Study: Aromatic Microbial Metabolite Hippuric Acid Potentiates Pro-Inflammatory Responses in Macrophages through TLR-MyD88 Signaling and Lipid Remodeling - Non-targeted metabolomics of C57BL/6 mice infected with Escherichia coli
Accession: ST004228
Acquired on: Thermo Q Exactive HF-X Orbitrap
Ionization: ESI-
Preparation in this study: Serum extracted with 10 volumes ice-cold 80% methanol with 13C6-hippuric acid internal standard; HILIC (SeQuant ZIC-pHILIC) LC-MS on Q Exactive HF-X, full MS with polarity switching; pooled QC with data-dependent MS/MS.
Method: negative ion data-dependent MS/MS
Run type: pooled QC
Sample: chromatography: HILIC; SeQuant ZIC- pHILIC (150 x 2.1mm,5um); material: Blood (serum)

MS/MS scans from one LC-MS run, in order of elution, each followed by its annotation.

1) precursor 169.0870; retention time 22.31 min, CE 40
57.0344 = 7 (C3H5O-); 71.0139 = 4; 125.0971 = 100 (C8H13O-); 151.1119 = 4
Interpretation: Ion C9H13O3-, likely [M-H]- of C9H14O3; structure open.
Structure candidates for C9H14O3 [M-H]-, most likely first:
  CC(=O)C1CC(C(=O)O)C1(C)C: 10%
  2,2-dimethyl-4-oxocyclohexane-1-carboxylic acid, CC1(C)CC(=O)CCC1C(=O)O: 8%
  3,3-dimethyl-4-oxocyclohexane-1-carboxylic acid, CC1(C)CC(C(=O)O)CCC1=O: 5%
  2,2-dimethyl-5-oxocyclohexane-1-carboxylic acid, CC1(C)CCC(=O)CC1C(=O)O: 4%
  1-methyl-2-oxabicyclo[2.2.2]octane-3-carboxylic acid, CC12CCC(CC1)C(C(=O)O)O2: 3%
  other: 70%

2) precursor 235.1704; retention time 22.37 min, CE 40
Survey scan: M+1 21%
61.9882 = 3; 177.0923 = 3; 178.1001 = 6; 190.8487 = 6; 205.1234 = 10 (C13H17O2-); 220.1471 = 100 (C14H20O2-•); 235.1694 = 9 (precursor)
Interpretation: Ion C15H23O2-, likely [M-H]- of C15H24O2; structure open. Likely class: Phenols.
Structure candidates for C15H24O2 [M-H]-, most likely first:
  2,6-di-tert-butyl-4-methoxyphenol, COc1cc(C(C)(C)C)c(O)c(C(C)(C)C)c1: 31%
  2,5-Di-tert-butyl-4-methoxyphenol, COc1cc(C(C)(C)C)c(O)cc1C(C)(C)C: 16%
  other: 53%

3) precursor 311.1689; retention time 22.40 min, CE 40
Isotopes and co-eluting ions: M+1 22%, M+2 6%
183.0123 = 42 (C8H7O3S-); 184.0203 = 8 (C8H8O3S-•); 197.0287 = 3 (C9H9O3S-); 283.2969 = 2; 311.1690 = 100 (precursor)
Interpretation: Ion C17H27O3S-, likely [M-H]- of C17H28O3S; structure open. Likely class: Benzene and substituted derivatives.
Structure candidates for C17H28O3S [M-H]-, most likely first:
  4-undecan-3-ylbenzenesulfonic acid, CCCCCCCCC(CC)c1ccc(S(=O)(=O)O)cc1: 13%
  4-undecan-6-ylbenzenesulfonic acid, CCCCCC(CCCCC)c1ccc(S(=O)(=O)O)cc1: 11%
  C11-LAS, CCCCCCC(CCCC)c1ccc(S(=O)(=O)O)cc1: 7%
  4-undecan-2-ylbenzenesulfonic acid, CCCCCCCCCC(C)c1ccc(S(=O)(=O)O)cc1: 7%
  other: 62%

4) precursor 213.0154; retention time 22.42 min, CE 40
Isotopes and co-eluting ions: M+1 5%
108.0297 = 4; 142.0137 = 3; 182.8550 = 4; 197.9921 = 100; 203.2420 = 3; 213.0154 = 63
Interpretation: Ion C7H5N2O6-, likely [M-H]- of C7H6N2O6; structure open.

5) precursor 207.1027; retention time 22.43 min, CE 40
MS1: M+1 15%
61.9881 = 25; 78.9364 = 11; 85.0659 = 20 (C5H9O-); 93.0346 = 100 (C6H5O-); 137.0244 = 98 (C7H5O3-); 207.1035 = 78 (precursor)
Interpretation: Ion formula C12H15O3-; adduct and structure open. Likely class: Benzene and substituted derivatives.

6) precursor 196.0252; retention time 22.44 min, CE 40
107.0142 = 4; 117.9287 = 8; 125.0242 = 10 (C6H5O3-); 135.0087 = 30; 153.0190 = 10 (C7H5O4-); 160.8923 = 6; 177.8952 = 78; 178.9039 = 9; 181.0018 = 100; 196.0252 = 42 (precursor)
Interpretation: Ion C8H6NO5-, likely [M-H]- of C8H7NO5; structure open. Likely class: Benzene and substituted derivatives.
Structure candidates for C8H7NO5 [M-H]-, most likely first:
  5-Nitrovanillin, COc1cc(C=O)cc([N+](=O)[O-])c1O: 60%
  (4-hydroxy-3-methoxyphenyl)-nitromethanone, COc1cc(C(=O)[N+](=O)[O-])ccc1O: 3%
  other: 37%

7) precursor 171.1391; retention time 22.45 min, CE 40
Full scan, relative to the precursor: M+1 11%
59.0135 = 1 (C2H3O2-); 69.0885 = 1; 94.8579 = 1; 96.9602 = 3; 127.0765 = 3 (C7H11O2-); 127.1126 = 2 (C8H15O-); 153.0933 = 1; 171.1391 = 100 (precursor)
Interpretation: Ion C10H19O2-, likely [M-H]- of C10H20O2; structure open.

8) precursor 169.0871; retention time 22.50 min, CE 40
57.0344 = 7 (C3H5O-); 125.0972 = 100 (C8H13O-); 169.0865 = 11 (precursor)
Interpretation: Ion C9H13O3-, likely [M-H]- of C9H14O3; structure open.
Structure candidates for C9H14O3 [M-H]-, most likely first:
  CC(=O)C1CC(C(=O)O)C1(C)C: 10%
  2,2-dimethyl-4-oxocyclohexane-1-carboxylic acid, CC1(C)CC(=O)CCC1C(=O)O: 8%
  3,3-dimethyl-4-oxocyclohexane-1-carboxylic acid, CC1(C)CC(C(=O)O)CCC1=O: 5%
  2,2-dimethyl-5-oxocyclohexane-1-carboxylic acid, CC1(C)CCC(=O)CC1C(=O)O: 4%
  1-methyl-2-oxabicyclo[2.2.2]octane-3-carboxylic acid, CC12CCC(CC1)C(C(=O)O)O2: 3%
  other: 70%

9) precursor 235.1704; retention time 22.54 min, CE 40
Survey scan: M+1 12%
61.9883 = 4; 177.0925 = 2; 178.0998 = 3; 190.8490 = 7; 205.1232 = 10 (C13H17O2-); 220.1469 = 100 (C14H20O2-•); 235.1701 = 11 (precursor)
Interpretation: Ion C15H23O2-, likely [M-H]- of C15H24O2; structure open. Likely class: Phenols.
Structure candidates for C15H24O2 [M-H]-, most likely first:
  2,6-di-tert-butyl-4-methoxyphenol, COc1cc(C(C)(C)C)c(O)c(C(C)(C)C)c1: 31%
  2,5-Di-tert-butyl-4-methoxyphenol, COc1cc(C(C)(C)C)c(O)cc1C(C)(C)C: 16%
  other: 53%

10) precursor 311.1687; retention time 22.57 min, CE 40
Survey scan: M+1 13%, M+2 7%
134.0210 = 2; 183.0123 = 42 (C8H7O3S-); 184.0201 = 6 (C8H8O3S-•); 197.0283 = 3 (C9H9O3S-); 205.8259 = 2; 294.1887 = 2; 311.1689 = 100 (precursor)
Interpretation: Ion C17H27O3S-, likely [M-H]- of C17H28O3S; structure open. Likely class: Benzene and substituted derivatives.
Structure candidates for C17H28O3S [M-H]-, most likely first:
  4-undecan-3-ylbenzenesulfonic acid, CCCCCCCCC(CC)c1ccc(S(=O)(=O)O)cc1: 13%
  4-undecan-6-ylbenzenesulfonic acid, CCCCCC(CCCCC)c1ccc(S(=O)(=O)O)cc1: 11%
  C11-LAS, CCCCCCC(CCCC)c1ccc(S(=O)(=O)O)cc1: 7%
  4-undecan-2-ylbenzenesulfonic acid, CCCCCCCCCC(C)c1ccc(S(=O)(=O)O)cc1: 7%
  other: 62%

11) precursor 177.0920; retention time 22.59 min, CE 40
73.0295 = 13 (C3H5O2-); 133.0663 = 10 (C9H9O-); 133.0812 = 9; 149.0973 = 33 (C10H13O-); 177.0921 = 100 (precursor)
Interpretation: Ion C11H13O2-, likely [M-H]- of C11H14O2; structure open.
Structure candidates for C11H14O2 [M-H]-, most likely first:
  4-tert-Butylbenzoic acid, CC(C)(C)c1ccc(C(=O)O)cc1: 12%
  3-tert-Butyl-2-hydroxybenzaldehyde, CC(C)(C)c1cccc(C=O)c1O: 3%
  other: 85%

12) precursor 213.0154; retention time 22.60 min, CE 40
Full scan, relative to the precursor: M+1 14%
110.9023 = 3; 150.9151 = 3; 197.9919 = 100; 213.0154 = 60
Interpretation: Ion C7H5N2O6-, likely [M-H]- of C7H6N2O6; structure open.
Structure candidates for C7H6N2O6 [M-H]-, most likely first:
  COc1cc([N+](=O)[O-])c(O)cc1[N+](=O)[O-] (in silico): 7%
  2-Methoxy-4,6-dinitrophenol, COc1cc([N+](=O)[O-])cc([N+](=O)[O-])c1O: 7%
  3,5-dinitroguaiacol, COc1c(O)cc([N+](=O)[O-])cc1[N+](=O)[O-]: 5%
  other: 81%

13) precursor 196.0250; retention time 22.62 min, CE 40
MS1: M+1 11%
107.0137 = 4; 117.9291 = 7; 125.0245 = 10 (C6H5O3-); 135.0088 = 32; 153.0198 = 13 (C7H5O4-); 160.8933 = 5; 177.8953 = 80; 178.9046 = 7; 181.0018 = 100; 196.0255 = 45 (precursor)
Interpretation: Ion C8H6NO5-, likely [M-H]- of C8H7NO5; structure open. Likely class: Benzene and substituted derivatives.
Structure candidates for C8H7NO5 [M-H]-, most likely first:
  5-Nitrovanillin, COc1cc(C=O)cc([N+](=O)[O-])c1O: 60%
  (4-hydroxy-3-methoxyphenyl)-nitromethanone, COc1cc(C(=O)[N+](=O)[O-])ccc1O: 3%
  other: 37%

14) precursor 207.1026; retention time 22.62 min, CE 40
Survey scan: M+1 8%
61.9882 = 27; 85.0659 = 12 (C5H9O-); 93.0346 = 100 (C6H5O-); 116.9663 = 9; 137.0242 = 75 (C7H5O3-); 198.0659 = 10; 207.1022 = 77 (precursor)
Interpretation: Ion formula C12H15O3-; adduct and structure open. Likely class: Benzene and substituted derivatives.

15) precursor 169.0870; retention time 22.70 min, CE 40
66.0350 = 7; 125.0972 = 100 (C8H13O-)
Interpretation: Ion C9H13O3-, likely [M-H]- of C9H14O3; structure open.
Structure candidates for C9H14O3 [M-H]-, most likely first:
  CC(=O)C1CC(C(=O)O)C1(C)C: 10%
  2,2-dimethyl-4-oxocyclohexane-1-carboxylic acid, CC1(C)CC(=O)CCC1C(=O)O: 8%
  3,3-dimethyl-4-oxocyclohexane-1-carboxylic acid, CC1(C)CC(C(=O)O)CCC1=O: 5%
  2,2-dimethyl-5-oxocyclohexane-1-carboxylic acid, CC1(C)CCC(=O)CC1C(=O)O: 4%
  1-methyl-2-oxabicyclo[2.2.2]octane-3-carboxylic acid, CC12CCC(CC1)C(C(=O)O)O2: 3%
  other: 70%

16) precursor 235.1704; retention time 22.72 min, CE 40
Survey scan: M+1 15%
61.9882 = 4; 177.0925 = 2; 178.0995 = 3; 190.8488 = 6; 205.1236 = 8 (C13H17O2-); 220.1470 = 100 (C14H20O2-•); 235.1700 = 8 (precursor)
Interpretation: Ion C15H23O2-, likely [M-H]- of C15H24O2; structure open. Likely class: Phenols.
Structure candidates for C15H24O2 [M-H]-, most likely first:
  2,6-di-tert-butyl-4-methoxyphenol, COc1cc(C(C)(C)C)c(O)c(C(C)(C)C)c1: 31%
  2,5-Di-tert-butyl-4-methoxyphenol, COc1cc(C(C)(C)C)c(O)cc1C(C)(C)C: 16%
  other: 53%

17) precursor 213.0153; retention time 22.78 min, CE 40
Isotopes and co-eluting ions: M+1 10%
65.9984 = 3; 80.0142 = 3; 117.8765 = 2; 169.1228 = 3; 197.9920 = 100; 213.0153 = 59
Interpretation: Ion formula probably C7H5N2O6-.

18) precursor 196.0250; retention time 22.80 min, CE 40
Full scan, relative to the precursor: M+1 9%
107.0136 = 7; 117.9289 = 4; 125.0245 = 5 (C6H5O3-); 135.0089 = 29; 153.0196 = 9 (C7H5O4-); 160.8926 = 4; 177.8954 = 70; 178.9039 = 8; 181.0016 = 100; 196.0250 = 50 (precursor)
Interpretation: Ion C8H6NO5-, likely [M-H]- of C8H7NO5; structure open. Likely class: Benzene and substituted derivatives.
Structure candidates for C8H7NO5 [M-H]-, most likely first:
  5-Nitrovanillin, COc1cc(C=O)cc([N+](=O)[O-])c1O: 60%
  (4-hydroxy-3-methoxyphenyl)-nitromethanone, COc1cc(C(=O)[N+](=O)[O-])ccc1O: 3%
  other: 37%

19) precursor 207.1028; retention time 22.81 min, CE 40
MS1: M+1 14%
61.9884 = 35; 85.0658 = 15 (C5H9O-); 91.0189 = 10; 93.0345 = 100 (C6H5O-); 137.0244 = 89 (C7H5O3-); 207.1024 = 92 (precursor)
Interpretation: Ion formula C12H15O3-; adduct and structure open. Likely class: Benzene and substituted derivatives.

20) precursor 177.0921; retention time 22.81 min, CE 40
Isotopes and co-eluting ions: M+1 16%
62.0633 = 8; 73.0296 = 13 (C3H5O2-); 133.0656 = 16 (C9H9O-); 149.0975 = 31 (C10H13O-); 156.1108 = 10; 177.0921 = 100 (precursor)
Interpretation: Ion C11H13O2-, likely [M-H]- of C11H14O2; structure open.

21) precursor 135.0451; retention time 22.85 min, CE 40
90.9237 = 35; 93.0347 = 39 (C6H5O-); 107.0506 = 25 (C7H7O-); 135.0455 = 100 (precursor)
Interpretation: Ion C8H7O2-, likely [M-H]- of C8H8O2; structure open.
Structure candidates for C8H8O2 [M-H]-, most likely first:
  Phenylacetic acid, O=C(O)Cc1ccccc1: 13%
  2-Hydroxyacetophenone, O=C(CO)c1ccccc1: 3%
  other: 84%

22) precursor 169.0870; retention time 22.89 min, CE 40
64.8951 = 5; 85.1008 = 5; 124.9005 = 4; 125.0972 = 100 (C8H13O-); 154.0104 = 5
Interpretation: Ion C9H13O3-, likely [M-H]- of C9H14O3; structure open.

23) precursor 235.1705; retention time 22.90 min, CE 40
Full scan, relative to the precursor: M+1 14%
61.9883 = 3; 177.0929 = 2; 178.1003 = 4; 190.8491 = 5; 205.1232 = 10 (C13H17O2-); 207.1410 = 2; 220.1469 = 100 (C14H20O2-•); 235.1701 = 10 (precursor)
Interpretation: Ion C15H23O2-, likely [M-H]- of C15H24O2; structure open. Likely class: Phenols.
Structure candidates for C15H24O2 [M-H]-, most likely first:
  2,6-di-tert-butyl-4-methoxyphenol, COc1cc(C(C)(C)C)c(O)c(C(C)(C)C)c1: 31%
  2,5-Di-tert-butyl-4-methoxyphenol, COc1cc(C(C)(C)C)c(O)cc1C(C)(C)C: 16%
  other: 53%

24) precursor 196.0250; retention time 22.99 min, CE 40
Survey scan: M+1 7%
107.0134 = 5; 117.9294 = 6; 125.0239 = 6 (C6H5O3-); 135.0088 = 29; 153.0191 = 13 (C7H5O4-); 160.8927 = 6; 177.8952 = 66; 178.9027 = 11; 181.0016 = 100; 196.0250 = 51 (precursor)
Interpretation: Ion C8H6NO5-, likely [M-H]- of C8H7NO5; structure open. Likely class: Benzene and substituted derivatives.
Structure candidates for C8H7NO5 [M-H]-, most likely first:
  5-Nitrovanillin, COc1cc(C=O)cc([N+](=O)[O-])c1O: 60%
  (4-hydroxy-3-methoxyphenyl)-nitromethanone, COc1cc(C(=O)[N+](=O)[O-])ccc1O: 3%
  other: 37%

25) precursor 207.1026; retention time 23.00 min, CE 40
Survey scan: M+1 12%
61.9882 = 21; 85.0660 = 17 (C5H9O-); 91.0188 = 9; 93.0344 = 100 (C6H5O-); 137.0245 = 79 (C7H5O3-); 147.8701 = 6; 167.0576 = 12; 196.9633 = 7; 207.1028 = 77 (precursor)
Interpretation: Ion formula C12H15O3-; adduct and structure open. Likely class: Benzene and substituted derivatives.

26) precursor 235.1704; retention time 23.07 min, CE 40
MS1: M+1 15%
61.9882 = 5; 177.0927 = 3; 178.1003 = 4; 190.8490 = 5; 205.1235 = 12 (C13H17O2-); 220.1469 = 100 (C14H20O2-•); 235.1699 = 9 (precursor)
Interpretation: Ion C15H23O2-, likely [M-H]- of C15H24O2; structure open. Likely class: Phenols.
Structure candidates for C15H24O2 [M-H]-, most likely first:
  2,6-di-tert-butyl-4-methoxyphenol, COc1cc(C(C)(C)C)c(O)c(C(C)(C)C)c1: 31%
  2,5-Di-tert-butyl-4-methoxyphenol, COc1cc(C(C)(C)C)c(O)cc1C(C)(C)C: 16%
  other: 53%

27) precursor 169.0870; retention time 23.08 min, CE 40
57.0343 = 4 (C3H5O-); 66.0342 = 5; 71.0136 = 6 (C3H3O2-); 125.0971 = 100 (C8H13O-)
Interpretation: Ion C9H13O3-, likely [M-H]- of C9H14O3; structure open.
Structure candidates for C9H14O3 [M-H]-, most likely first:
  CC(=O)C1CC(C(=O)O)C1(C)C: 10%
  2,2-dimethyl-4-oxocyclohexane-1-carboxylic acid, CC1(C)CC(=O)CCC1C(=O)O: 8%
  3,3-dimethyl-4-oxocyclohexane-1-carboxylic acid, CC1(C)CC(C(=O)O)CCC1=O: 5%
  2,2-dimethyl-5-oxocyclohexane-1-carboxylic acid, CC1(C)CCC(=O)CC1C(=O)O: 4%
  1-methyl-2-oxabicyclo[2.2.2]octane-3-carboxylic acid, CC12CCC(CC1)C(C(=O)O)O2: 3%
  other: 70%

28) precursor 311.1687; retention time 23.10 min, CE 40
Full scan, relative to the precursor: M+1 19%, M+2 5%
68.9105 = 2; 132.1431 = 2; 183.0119 = 41 (C8H7O3S-); 184.0198 = 5 (C8H8O3S-•); 197.0272 = 3 (C9H9O3S-); 232.9754 = 2; 311.1689 = 100 (precursor)
Interpretation: Ion C17H27O3S-, likely [M-H]- of C17H28O3S; structure open. Likely class: Benzene and substituted derivatives.
Structure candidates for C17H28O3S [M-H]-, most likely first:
  4-undecan-3-ylbenzenesulfonic acid, CCCCCCCCC(CC)c1ccc(S(=O)(=O)O)cc1: 13%
  4-undecan-6-ylbenzenesulfonic acid, CCCCCC(CCCCC)c1ccc(S(=O)(=O)O)cc1: 11%
  C11-LAS, CCCCCCC(CCCC)c1ccc(S(=O)(=O)O)cc1: 7%
  4-undecan-2-ylbenzenesulfonic acid, CCCCCCCCCC(C)c1ccc(S(=O)(=O)O)cc1: 7%
  other: 62%

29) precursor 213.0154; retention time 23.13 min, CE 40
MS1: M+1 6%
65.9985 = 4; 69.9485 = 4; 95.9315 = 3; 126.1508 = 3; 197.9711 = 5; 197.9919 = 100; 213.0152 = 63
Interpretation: Ion C7H5N2O6-, likely [M-H]- of C7H6N2O6; structure open.

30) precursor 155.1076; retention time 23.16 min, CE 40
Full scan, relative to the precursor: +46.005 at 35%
57.0218 = 11; 78.0049 = 11; 84.0216 = 13; 111.0812 = 17 (C7H11O-); 113.0611 = 14 (C6H9O2-); 137.0979 = 15 (C9H13O-); 155.1076 = 100 (precursor)
Interpretation: Ion C9H15O2-, likely [M-H]- of C9H16O2; structure open.

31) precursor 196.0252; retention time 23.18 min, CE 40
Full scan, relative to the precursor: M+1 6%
107.0142 = 7; 116.9286 = 4; 117.9286 = 8; 125.0245 = 8 (C6H5O3-); 135.0085 = 34; 153.0194 = 13 (C7H5O4-); 177.8951 = 75; 178.9032 = 11; 181.0017 = 100; 196.0250 = 43 (precursor)
Interpretation: Ion C8H6NO5-, likely [M-H]- of C8H7NO5; structure open. Likely class: Benzene and substituted derivatives.
Structure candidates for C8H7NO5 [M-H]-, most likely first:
  5-Nitrovanillin, COc1cc(C=O)cc([N+](=O)[O-])c1O: 60%
  (4-hydroxy-3-methoxyphenyl)-nitromethanone, COc1cc(C(=O)[N+](=O)[O-])ccc1O: 3%
  other: 37%

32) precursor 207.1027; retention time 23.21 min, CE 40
61.9527 = 7; 61.9882 = 35; 85.0657 = 21 (C5H9O-); 91.0189 = 11; 93.0346 = 100 (C6H5O-); 137.0240 = 85 (C7H5O3-); 207.1027 = 79 (precursor)
Interpretation: Ion formula C12H15O3-; adduct and structure open. Likely class: Benzene and substituted derivatives.

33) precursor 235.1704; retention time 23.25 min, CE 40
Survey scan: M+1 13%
61.9884 = 3; 177.0927 = 3; 178.1001 = 3; 190.8493 = 5; 205.1236 = 8 (C13H17O2-); 220.1470 = 100 (C14H20O2-•); 235.1705 = 7 (precursor)
Interpretation: Ion C15H23O2-, likely [M-H]- of C15H24O2; structure open. Likely class: Phenols.
Structure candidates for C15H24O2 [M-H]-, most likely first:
  2,6-di-tert-butyl-4-methoxyphenol, COc1cc(C(C)(C)C)c(O)c(C(C)(C)C)c1: 31%
  2,5-Di-tert-butyl-4-methoxyphenol, COc1cc(C(C)(C)C)c(O)cc1C(C)(C)C: 16%
  other: 53%

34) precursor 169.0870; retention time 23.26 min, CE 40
57.0342 = 9 (C3H5O-); 64.9541 = 5; 71.0138 = 5 (C3H3O2-); 80.0062 = 5; 125.0971 = 100 (C8H13O-)
Interpretation: Ion C9H13O3-, likely [M-H]- of C9H14O3; structure open.
Structure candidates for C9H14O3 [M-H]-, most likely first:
  CC(=O)C1CC(C(=O)O)C1(C)C: 9%
  2,2-dimethyl-4-oxocyclohexane-1-carboxylic acid, CC1(C)CC(=O)CCC1C(=O)O: 8%
  3,3-dimethyl-4-oxocyclohexane-1-carboxylic acid, CC1(C)CC(C(=O)O)CCC1=O: 5%
  2,2-dimethyl-5-oxocyclohexane-1-carboxylic acid, CC1(C)CCC(=O)CC1C(=O)O: 4%
  1-methyl-2-oxabicyclo[2.2.2]octane-3-carboxylic acid, CC12CCC(CC1)C(C(=O)O)O2: 3%
  other: 71%

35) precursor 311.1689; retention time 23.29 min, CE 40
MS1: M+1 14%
183.0121 = 43 (C8H7O3S-); 184.0198 = 6 (C8H8O3S-•); 197.0296 = 2; 311.1691 = 100 (precursor)
Interpretation: Ion C17H27O3S-, likely [M-H]- of C17H28O3S; structure open. Likely class: Benzene and substituted derivatives.
Structure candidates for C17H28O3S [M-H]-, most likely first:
  4-undecan-3-ylbenzenesulfonic acid, CCCCCCCCC(CC)c1ccc(S(=O)(=O)O)cc1: 13%
  4-undecan-6-ylbenzenesulfonic acid, CCCCCC(CCCCC)c1ccc(S(=O)(=O)O)cc1: 11%
  C11-LAS, CCCCCCC(CCCC)c1ccc(S(=O)(=O)O)cc1: 7%
  4-undecan-2-ylbenzenesulfonic acid, CCCCCCCCCC(C)c1ccc(S(=O)(=O)O)cc1: 7%
  other: 62%

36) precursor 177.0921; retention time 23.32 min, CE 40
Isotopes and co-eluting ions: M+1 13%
65.9863 = 11; 73.0295 = 12 (C3H5O2-); 133.0663 = 11 (C9H9O-); 149.0976 = 33 (C10H13O-); 177.0920 = 100 (precursor)
Interpretation: Ion C11H13O2-, likely [M-H]- of C11H14O2; structure open.
Structure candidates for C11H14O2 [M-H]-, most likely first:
  4-tert-Butylbenzoic acid, CC(C)(C)c1ccc(C(=O)O)cc1: 12%
  3-tert-Butyl-2-hydroxybenzaldehyde, CC(C)(C)c1cccc(C=O)c1O: 3%
  other: 85%

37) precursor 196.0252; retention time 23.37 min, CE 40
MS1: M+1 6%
107.0137 = 8; 116.9288 = 3; 117.9287 = 9; 125.0243 = 7 (C6H5O3-); 135.0087 = 33; 153.0193 = 10 (C7H5O4-); 177.8953 = 67; 178.9031 = 10; 181.0017 = 100; 196.0249 = 43 (precursor)
Interpretation: Ion C8H6NO5-, likely [M-H]- of C8H7NO5; structure open. Likely class: Benzene and substituted derivatives.
Structure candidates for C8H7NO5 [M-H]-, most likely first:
  5-Nitrovanillin, COc1cc(C=O)cc([N+](=O)[O-])c1O: 60%
  (4-hydroxy-3-methoxyphenyl)-nitromethanone, COc1cc(C(=O)[N+](=O)[O-])ccc1O: 3%
  other: 37%

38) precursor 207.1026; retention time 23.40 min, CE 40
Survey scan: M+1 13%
61.9882 = 26; 63.0956 = 8; 85.0661 = 31 (C5H9O-); 93.0346 = 100 (C6H5O-); 137.0244 = 98 (C7H5O3-); 207.1026 = 99 (precursor)
Interpretation: Ion formula C12H15O3-; adduct and structure open. Likely class: Benzene and substituted derivatives.
